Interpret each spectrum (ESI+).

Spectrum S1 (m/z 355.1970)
++++ [> 60 %]: 89.0599 [C4H9O2+] / 117.0548 [C5H9O3+] / 133.0862. ++ [5–25 %]: 81.0701 [C6H9+] / 87.0443 [C4H7O2+] / 99.0806 [C6H11O+] / 101.0599 [C5H9O2+] / 115.0756 [C6H11O2+] / 164.0709 / 177.1125 [C8H17O4+] / 182.0814 / 239.1492 [C10H23O6+] / 319.1158 / 337.1259.
Annotation?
Likely formula C15H30O9 ([M+H]+, ion C15H31O9+). Confidence 0.97. It comes off at 248 s.
Chance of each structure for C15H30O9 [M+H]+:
- O=C(O)CCOCCOCCOCCOCCOCCOCCO: 0.08
- COC(=O)COCCOCCOCCOCCOCCOCCO: 0.08
- none of these: 0.84

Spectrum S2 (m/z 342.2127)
++++ [> 60 %]: 99.0442 [C5H7O2+]. +++ [25–60 %]: 87.0443 [C4H7O2+] / 89.0599 [C4H9O2+]. ++ [5–25 %]: 117.0548 [C5H9O3+] / 131.0705 [C6H11O3+] / 133.0861 / 161.0812 [C7H13O4+] / 325.1866 [C14H29O8+]. + [≤ 5 %]: 105.0336 [C7H5O+] / 175.0969 [C8H15O4+].
Best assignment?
Likely formula C14H28O8 ([M+NH4]+, ion C14H32NO8+). Confidence 0.99. It comes off at 250 s.
Chance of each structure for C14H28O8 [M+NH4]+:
- COC(=O)CCOCCOCCOCCOCCOCCO: 0.23
- none of these: 0.77

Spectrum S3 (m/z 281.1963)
++++ [> 60 %]: 89.0599 [C4H9O2+]. +++ [25–60 %]: 103.0755 [C5H11O2+]. ++ [5–25 %]: 87.0443 [C4H7O2+] / 101.0599 [C5H9O2+] / 107.0704 [C4H11O3+] / 117.0548 [C5H9O3+] / 117.0912 [C6H13O2+] / 147.1018 [C7H15O3+] / 217.1225 / 245.1168 / 249.0876 / 263.1269. + [≤ 5 %]: 175.0754 / 175.1117.
Best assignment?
Likely formula C13H28O6 ([M+H]+, ion C13H29O6+). Class: Organooxygen compounds. Confidence 0.98. It comes off at 251 s.

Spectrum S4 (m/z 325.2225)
++++ [> 60 %]: 75.0444 [C3H7O2+] / 115.0755 [C6H11O2+] / 133.0861. +++ [25–60 %]: 97.0649 [C6H9O+] / 99.0806 [C6H11O+] / 113.0598 [C6H9O2+] / 173.1175 [C9H17O3+] / 191.1280 [C9H19O4+]. ++ [5–25 %]: 85.0650 [C5H9O+] / 91.0391 [C3H7O3+] / 117.0548 [C5H9O3+] / 117.0911 [C6H13O2+] / 131.0705 [C6H11O3+] / 325.2220 [C15H33O7+ precursor].
Annotation?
Likely formula C15H32O7 ([M+H]+, ion C15H33O7+). Confidence 0.96. It comes off at 258 s.
Chance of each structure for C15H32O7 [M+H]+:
- CC(O)COCC(COCC(C)OCC(C)O)OCC(C)O: 0.12
- CC(O)COC(C)COCC(O)COC(C)COC(C)CO: 0.05
- none of these: 0.83

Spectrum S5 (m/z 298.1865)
++++ [> 60 %]: 117.0548 [C5H9O3+]. +++ [25–60 %]: 103.0755 [C5H11O2+] / 147.1018 [C7H15O3+]. ++ [5–25 %]: 89.0599 [C4H9O2+] / 161.0812 [C7H13O4+] / 193.1057. + [≤ 5 %]: 101.0599 [C5H9O2+] / 115.0756 [C6H11O2+] / 135.1001 / 266.1030 / 280.1570 / 281.1602 [C12H25O7+].
What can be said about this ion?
Likely formula C12H24O7 ([M+NH4]+, ion C12H28NO7+). Confidence 0.97. It comes off at 259 s.

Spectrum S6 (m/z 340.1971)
++++ [> 60 %]: 117.0548 [C5H9O3+] / 340.1974 [C14H30NO8+ precursor]. +++ [25–60 %]: 101.0599 [C5H9O2+]. ++ [5–25 %]: 87.0443 [C4H7O2+] / 89.0599 [C4H9O2+] / 103.0755 [C5H11O2+] / 115.0756 [C6H11O2+] / 131.0705 [C6H11O3+] / 161.0812 [C7H13O4+] / 295.1407. + [≤ 5 %]: 97.0650 [C6H9O+] / 133.0861 / 322.1306 / 322.1675.
Annotation?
Likely formula C14H26O8 ([M+NH4]+, ion C14H30NO8+). Confidence 0.91. It comes off at 262 s.
Chance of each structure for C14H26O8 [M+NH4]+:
- CCOC(=O)CCOCCOCCOCCOCCC(=O)O: 0.16
- CCOC(=O)CCOCCOCCOCCOCC(=O)OC: 0.13
- none of these: 0.71

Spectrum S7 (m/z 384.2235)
++++ [> 60 %]: 89.0599 [C4H9O2+] / 103.0392 [C4H7O3+]. +++ [25–60 %]: 87.0443 [C4H7O2+] / 117.0548 [C5H9O3+] / 133.0862 / 384.2231 [C16H34NO9+ precursor]. ++ [5–25 %]: 101.0599 [C5H9O2+] / 131.0705 [C6H11O3+] / 147.0654 [C6H11O4+] / 150.0552 [C8H8NO2+] / 167.0705 [C9H11O3+] / 173.0448 [C7H9O5+] / 177.1127 [C8H17O4+] / 349.1290.
Identity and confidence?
Ion formula C16H34NO9+; adduct and structure open. Confidence 0.93. It comes off at 263 s.

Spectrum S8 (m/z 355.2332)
++++ [> 60 %]: 89.0599 [C4H9O2+]. +++ [25–60 %]: 81.0702 [C6H9+] / 99.0806 [C6H11O+] / 103.0755 [C5H11O2+] / 133.0861 / 143.1069 [C8H15O2+]. ++ [5–25 %]: 83.0858 [C6H11+] / 87.0443 [C4H7O2+] / 117.0548 [C5H9O3+] / 131.1068 [C7H15O2+] / 161.1175 [C8H17O3+] / 177.1124 [C8H17O4+] / 195.1230 [C8H19O5+] / 355.2325 [C16H35O8+ precursor].
What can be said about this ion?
Likely formula C16H34O8 ([M+H]+, ion C16H35O8+). Confidence 0.99. It comes off at 263 s.

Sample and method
Source given for the study: environmental samples
MS platform: Q Exactive
Preparation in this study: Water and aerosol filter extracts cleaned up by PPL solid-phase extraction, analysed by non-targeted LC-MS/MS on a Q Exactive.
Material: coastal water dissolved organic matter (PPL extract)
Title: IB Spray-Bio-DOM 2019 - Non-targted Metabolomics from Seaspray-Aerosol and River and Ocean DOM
